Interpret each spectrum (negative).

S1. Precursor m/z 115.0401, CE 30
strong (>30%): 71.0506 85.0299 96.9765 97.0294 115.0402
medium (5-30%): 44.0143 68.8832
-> C5H7O3-; most likely C5H8O3 as [M-H]-. No structure assigned. RT 513 s.
Assigned peaks: 115.0402: C5H7O3- (precursor) | 97.0294: C5H5O2- (H2O lost) | 85.0299: C4H5O2- (CH2O lost) | 71.0506: C4H7O- (CO2 lost)
Candidates for C5H8O3 [M-H]-, with the chance of each: Levulinic acid, CC(=O)CCC(=O)O: 47% | 5-hydroxypentane-2,3-dione, CC(=O)C(=O)CCO: 13% | not listed: 40%

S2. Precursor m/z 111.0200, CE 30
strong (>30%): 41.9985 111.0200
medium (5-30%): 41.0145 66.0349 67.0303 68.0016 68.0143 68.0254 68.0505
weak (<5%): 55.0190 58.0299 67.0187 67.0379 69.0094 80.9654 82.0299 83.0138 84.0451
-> C4H3N2O2-; most likely C4H4N2O2 as [M-H]-. No structure assigned. RT 503 s.
Assigned peaks: 111.0200: C4H3N2O2- (precursor) | 69.0094: C2HN2O- (C2H2O lost) | 68.0143: C3H2NO- (HNCO lost) | 68.0016: C2N2O-• | 67.0303: C3H3N2- (CO2 lost) | 55.0190: C3H3O- (CN2O lost) | 41.9985: CNO- (C3H3NO lost)
Candidates for C4H4N2O2 [M-H]-, with the chance of each: Uracil, O=c1cc[nH]c(=O)[nH]1: 23% | 5-methylimidazole-2,4-dione, CC1=NC(=O)NC1=O: 8% | not listed: 69%

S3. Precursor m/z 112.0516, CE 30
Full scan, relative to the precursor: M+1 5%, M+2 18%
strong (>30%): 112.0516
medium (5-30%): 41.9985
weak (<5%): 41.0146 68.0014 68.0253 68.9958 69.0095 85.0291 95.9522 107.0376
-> C4H6N3O-; most likely C4H7N3O as [M-H]-. No structure assigned. RT 498 s.
Assigned peaks: 112.0516: C4H6N3O- (precursor) | 69.0095: C2HN2O- (C2H5N lost) | 68.0014: C2N2O-• | 41.9985: CNO- (C3H6N2 lost)
Candidates for C4H7N3O [M-H]-, with the chance of each: Creatinine, CN1CC(=O)NC1=N: 11% | not listed: 89%

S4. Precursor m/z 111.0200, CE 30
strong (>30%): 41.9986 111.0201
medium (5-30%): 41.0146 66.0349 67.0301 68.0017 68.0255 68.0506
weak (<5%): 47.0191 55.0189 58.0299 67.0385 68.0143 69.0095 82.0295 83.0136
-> C4H3N2O2-; most likely C4H4N2O2 as [M-H]-. No structure assigned. RT 508 s.
Assigned peaks: 111.0201: C4H3N2O2- (precursor) | 69.0095: C2HN2O- (C2H2O lost) | 68.0143: C3H2NO- (HNCO lost) | 68.0017: C2N2O-• | 67.0301: C3H3N2- (CO2 lost) | 55.0189: C3H3O- (CN2O lost) | 41.9986: CNO- (C3H3NO lost)
Candidates for C4H4N2O2 [M-H]-, with the chance of each: Uracil, O=c1cc[nH]c(=O)[nH]1: 23% | 5-methylimidazole-2,4-dione, CC1=NC(=O)NC1=O: 8% | not listed: 69%

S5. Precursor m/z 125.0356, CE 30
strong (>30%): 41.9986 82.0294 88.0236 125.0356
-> The ion is C5H5N2O2-. RT 512 s.
Assigned peaks: 125.0356: C5H5N2O2- (precursor) | 82.0294: C4H4NO- (HNCO lost) | 41.9986: CNO- (C4H5NO lost)

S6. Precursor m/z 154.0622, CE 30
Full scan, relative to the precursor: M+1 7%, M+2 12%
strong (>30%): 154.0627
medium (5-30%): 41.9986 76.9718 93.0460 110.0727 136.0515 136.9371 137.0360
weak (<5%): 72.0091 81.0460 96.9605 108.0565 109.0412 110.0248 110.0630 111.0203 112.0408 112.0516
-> The ion is C6H8N3O2-. Class: Carboxylic acids and derivatives. RT 514 s.
Assigned peaks: 154.0627: C6H8N3O2- (precursor) | 137.0360: C6H5N2O2- (NH3 lost) | 136.0515: C6H6N3O- (H2O lost) | 112.0516: C4H6N3O- (C2H2O lost) | 112.0408: C5H6NO2- (CH2N2 lost) | 111.0203: C4H3N2O2- (C2H5N lost) | 110.0727: C5H8N3- (CO2 lost) | 110.0248: C5H4NO2- (CH4N2 lost) | 109.0412: C5H5N2O- (CH3NO lost) | 108.0565: C5H6N3- (CH2O2 lost) | 93.0460: C5H5N2- (CH3NO2 lost) | 81.0460: C4H5N2- (C2H3NO2 lost) | 72.0091: C2H2NO2- (C4H6N2 lost) | 41.9986: CNO-

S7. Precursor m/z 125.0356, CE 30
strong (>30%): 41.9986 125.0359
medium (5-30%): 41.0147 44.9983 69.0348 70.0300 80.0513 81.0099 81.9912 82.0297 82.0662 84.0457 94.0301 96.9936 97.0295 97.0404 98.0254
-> The ion is C5H5N2O2-. RT 501 s.
Assigned peaks: 125.0359: C5H5N2O2- (precursor) | 98.0254: C4H4NO2- (HCN lost) | 97.0404: C4H5N2O- (CO lost) | 82.0297: C4H4NO- (HNCO lost) | 81.0099: C3HN2O- (C2H4O lost) | 70.0300: C3H4NO- (C2HNO lost) | 69.0348: C4H5O- (CN2O lost) | 44.9983: CHO2- (C4H4N2 lost) | 41.9986: CNO- (C4H5NO lost)

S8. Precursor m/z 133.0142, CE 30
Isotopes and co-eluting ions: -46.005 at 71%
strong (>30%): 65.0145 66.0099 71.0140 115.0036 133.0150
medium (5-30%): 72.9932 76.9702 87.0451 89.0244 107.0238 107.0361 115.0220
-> The ion is C4H5O5-. RT 503 s.
Assigned peaks: 133.0150: C4H5O5- (precursor) | 115.0036: C4H3O4- (H2O lost) | 89.0244: C3H5O3- (CO2 lost) | 72.9932: C2HO3- (C2H4O2 lost) | 71.0140: C3H3O2- (CH2O3 lost)

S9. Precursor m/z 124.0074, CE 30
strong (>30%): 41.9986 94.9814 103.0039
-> The ion is C2H6NO3S-. RT 506 s.
Assigned peaks: 94.9814: CH3O3S- (CH3N lost) | 41.9986: CNO- (CH6O2S lost)

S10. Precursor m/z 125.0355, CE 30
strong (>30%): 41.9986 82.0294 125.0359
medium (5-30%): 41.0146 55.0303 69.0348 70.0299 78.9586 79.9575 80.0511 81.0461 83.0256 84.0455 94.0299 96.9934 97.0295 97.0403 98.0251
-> C5H5N2O2-; most likely C5H6N2O2 as [M-H]-. No structure assigned. RT 506 s.
Assigned peaks: 125.0359: C5H5N2O2- (precursor) | 98.0251: C4H4NO2- (HCN lost) | 97.0403: C4H5N2O- (CO lost) | 83.0256: C3H3N2O- (C2H2O lost) | 82.0294: C4H4NO- (HNCO lost) | 81.0461: C4H5N2- (CO2 lost) | 70.0299: C3H4NO- (C2HNO lost) | 69.0348: C4H5O- (CN2O lost) | 55.0303: C2H3N2- (C3H2O2 lost) | 41.9986: CNO- (C4H5NO lost)
Candidates for C5H6N2O2 [M-H]-, with the chance of each: Thymine, Cc1cnc(O)nc1O: 12% | 4-ethenyl-5-hydroxy-1,3-dihydroimidazol-2-one, C=Cc1[nH]c(=O)[nH]c1O: 7% | 3-iminopiperidine-2,6-dione, N=C1CCC(=O)NC1=O: 5% | 1,3-diisocyanatopropane, O=C=NCCCN=C=O: 4% | not listed: 72%

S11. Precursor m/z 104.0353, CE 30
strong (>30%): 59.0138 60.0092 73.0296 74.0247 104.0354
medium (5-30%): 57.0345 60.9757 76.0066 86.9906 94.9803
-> C3H6NO3-; most likely C3H7NO3 as [M-H]-. No structure assigned. RT 508 s.
Assigned peaks: 104.0354: C3H6NO3- (precursor) | 74.0247: C2H4NO2- (CH2O lost) | 60.0092: CH2NO2- (C2H4O lost) | 59.0138: C2H3O2- (CH3NO lost)
Candidates for C3H7NO3 [M-H]-, with the chance of each: 2-nitro-1-propanol, CC(CO)[N+](=O)[O-]: 15% | SERINE, NC(CO)C(=O)O: 10% | 3-Nitropropanol, O=[N+]([O-])CCCO: 3% | N,N-bis(hydroxymethyl)formamide, O=CN(CO)CO: 3% | not listed: 69%

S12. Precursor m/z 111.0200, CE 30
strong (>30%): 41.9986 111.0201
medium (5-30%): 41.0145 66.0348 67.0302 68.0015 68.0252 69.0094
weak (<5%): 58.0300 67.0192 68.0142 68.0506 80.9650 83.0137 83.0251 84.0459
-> C4H3N2O2-; most likely C4H4N2O2 as [M-H]-. No structure assigned. RT 513 s.
Assigned peaks: 111.0201: C4H3N2O2- (precursor) | 69.0094: C2HN2O- (C2H2O lost) | 68.0142: C3H2NO- (HNCO lost) | 68.0015: C2N2O-• | 67.0302: C3H3N2- (CO2 lost) | 41.9986: CNO- (C3H3NO lost)
Candidates for C4H4N2O2 [M-H]-, with the chance of each: Uracil, O=c1cc[nH]c(=O)[nH]1: 23% | 5-methylimidazole-2,4-dione, CC1=NC(=O)NC1=O: 8% | not listed: 69%

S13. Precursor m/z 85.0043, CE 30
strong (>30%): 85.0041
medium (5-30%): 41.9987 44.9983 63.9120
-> The ion is C2HN2O2-. RT 514 s.
Assigned peaks: 85.0041: C2HN2O2- (precursor) | 44.9983: CHO2- (CN2 lost) | 41.9987: CNO- (HNCO lost)

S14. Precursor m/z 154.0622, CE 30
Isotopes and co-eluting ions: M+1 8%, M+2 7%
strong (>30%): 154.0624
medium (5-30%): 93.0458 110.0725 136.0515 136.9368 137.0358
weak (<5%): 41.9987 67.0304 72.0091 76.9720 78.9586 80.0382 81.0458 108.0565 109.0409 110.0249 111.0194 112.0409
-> [M-H]-, C6H9N3O2, NC(Cc1cnc[nH]1)C(=O)O, histidine [level 2] Isomers are not excluded. Belongs to Organic acids and derivatives > Carboxylic acids and derivatives. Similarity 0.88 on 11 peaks. RT 503 s.
Assigned peaks: 154.0624: C6H8N3O2- (precursor) | 137.0358: C6H5N2O2- (NH3 lost) | 136.0515: C6H6N3O- (H2O lost) | 110.0725: C5H8N3- (CO2 lost) | 109.0409: C5H5N2O- (CH3NO lost) | 108.0565: C5H6N3- (CH2O2 lost) | 93.0458: C5H5N2- (CH3NO2 lost) | 81.0458: C4H5N2- from *Cc1cnc[nH]1 | 72.0091: C2H2NO2- (C4H6N2 lost) | 67.0304: C3H3N2- (C3H5NO2 lost) | 41.9987: CNO-

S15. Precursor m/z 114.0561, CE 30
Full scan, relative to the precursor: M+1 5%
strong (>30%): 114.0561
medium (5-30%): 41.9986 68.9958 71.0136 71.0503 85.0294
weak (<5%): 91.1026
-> The ion is C5H8NO2-. RT 498 s.
Assigned peaks: 114.0561: C5H8NO2- (precursor) | 85.0294: C4H5O2- (CH3N lost) | 71.0503: C4H7O- (HNCO lost) | 71.0136: C3H3O2- (C2H5N lost) | 41.9986: CNO- (C4H8O lost)

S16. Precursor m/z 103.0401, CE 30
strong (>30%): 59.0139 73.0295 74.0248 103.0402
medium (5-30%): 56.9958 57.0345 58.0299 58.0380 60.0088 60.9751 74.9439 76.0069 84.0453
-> The ion is C4H7O3-. RT 509 s.
Assigned peaks: 103.0402: C4H7O3- (precursor) | 73.0295: C3H5O2- (CH2O lost) | 59.0139: C2H3O2- (C2H4O lost) | 57.0345: C3H5O- (CH2O2 lost)

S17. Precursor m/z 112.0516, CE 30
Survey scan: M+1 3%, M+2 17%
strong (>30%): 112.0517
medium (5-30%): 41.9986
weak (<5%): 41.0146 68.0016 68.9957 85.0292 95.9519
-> C4H6N3O-; most likely C4H7N3O as [M-H]-. No structure assigned. RT 504 s.
Assigned peaks: 112.0517: C4H6N3O- (precursor) | 68.0016: C2N2O-• | 41.9986: CNO- (C3H6N2 lost)
Candidates for C4H7N3O [M-H]-, with the chance of each: Creatinine, CN1CC(=O)NC1=N: 11% | not listed: 89%

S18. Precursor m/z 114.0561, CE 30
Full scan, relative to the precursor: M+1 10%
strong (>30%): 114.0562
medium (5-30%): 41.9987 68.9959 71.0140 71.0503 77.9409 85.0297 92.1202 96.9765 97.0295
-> The ion is C5H8NO2-. RT 514 s.
Assigned peaks: 114.0562: C5H8NO2- (precursor) | 97.0295: C5H5O2- (NH3 lost) | 85.0297: C4H5O2- (CH3N lost) | 71.0503: C4H7O- (HNCO lost) | 71.0140: C3H3O2- (C2H5N lost) | 41.9987: CNO- (C4H8O lost)

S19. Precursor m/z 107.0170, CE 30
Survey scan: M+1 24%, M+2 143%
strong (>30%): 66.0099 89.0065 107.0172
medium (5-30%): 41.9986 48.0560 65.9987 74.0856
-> No confident match or formula. RT 499 s.

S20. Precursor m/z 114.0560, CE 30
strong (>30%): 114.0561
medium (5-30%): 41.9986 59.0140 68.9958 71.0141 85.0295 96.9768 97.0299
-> The ion is C5H8NO2-. RT 509 s.
Assigned peaks: 114.0561: C5H8NO2- (precursor) | 97.0299: C5H5O2- (NH3 lost) | 85.0295: C4H5O2- (CH3N lost) | 71.0141: C3H3O2- (C2H5N lost) | 59.0140: C2H3O2- (C3H5N lost) | 41.9986: CNO- (C4H8O lost)

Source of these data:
Instrument: Thermo Orbitrap Exploris 120
Study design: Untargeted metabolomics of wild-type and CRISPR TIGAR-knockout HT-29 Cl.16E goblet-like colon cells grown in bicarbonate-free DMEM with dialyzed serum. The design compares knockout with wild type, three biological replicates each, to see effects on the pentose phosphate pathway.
Run type: pooled QC
Sample: material: Tumor cells; chromatography: HILIC; ACQUITY UPLC BEH Amide (150 x 2.1 mm, 1.7 μm)
Title: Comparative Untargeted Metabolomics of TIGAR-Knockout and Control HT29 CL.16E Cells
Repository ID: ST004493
